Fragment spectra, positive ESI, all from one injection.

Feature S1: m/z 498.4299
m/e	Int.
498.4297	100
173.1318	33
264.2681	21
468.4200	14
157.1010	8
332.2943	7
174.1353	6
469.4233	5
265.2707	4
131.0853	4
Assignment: Best formula C33H55NO2 as [M+H]+; not identified further. Observed at 21.3 min.
Fragment ions: 131.0853 C10H11+ | 157.1010 C12H13+ | 173.1318 C13H17+ | 264.2681 C18H34N+ | 332.2943 C22H38NO+ | 468.4200 C32H54NO+ loss of CH2O | 498.4297 C33H56NO2+ precursor

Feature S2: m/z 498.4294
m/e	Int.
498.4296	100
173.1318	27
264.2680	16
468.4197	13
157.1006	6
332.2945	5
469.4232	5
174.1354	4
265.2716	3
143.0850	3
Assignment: Formula only (level 4): C33H55NO2, [M+H]+. Observed at 21.5 min.
Fragment ions: 143.0850 C11H11+ | 157.1006 C12H13+ | 173.1318 C13H17+ | 264.2680 C18H34N+ | 332.2945 C22H38NO+ | 468.4197 C32H54NO+ loss of CH2O | 498.4296 C33H56NO2+ precursor

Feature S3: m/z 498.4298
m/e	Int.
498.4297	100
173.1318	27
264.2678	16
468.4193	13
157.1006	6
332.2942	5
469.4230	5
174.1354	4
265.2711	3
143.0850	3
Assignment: Level 4: C33H55NO2 | [M+H]+. Observed at 21.6 min.
Fragment ions: 143.0850 C11H11+ | 157.1006 C12H13+ | 173.1318 C13H17+ | 264.2678 C18H34N+ | 332.2942 C22H38NO+ | 468.4193 C32H54NO+ loss of CH2O | 498.4297 C33H56NO2+ precursor

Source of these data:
Sample origin: Dysidea (sponge)
Study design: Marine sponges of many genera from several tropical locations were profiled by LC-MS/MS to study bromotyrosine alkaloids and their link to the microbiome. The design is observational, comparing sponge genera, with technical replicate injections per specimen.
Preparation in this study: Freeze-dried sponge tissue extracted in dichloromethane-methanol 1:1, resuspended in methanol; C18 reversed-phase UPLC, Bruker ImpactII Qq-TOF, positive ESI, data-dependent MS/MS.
Method: C18 reversed phase, positive ESI, Bruker ImpactII Qq-TOF
Setting: Solomon Islands
Extract: dichloromethane-methanol (1:1)
Material: frozen sponge tissue
Title: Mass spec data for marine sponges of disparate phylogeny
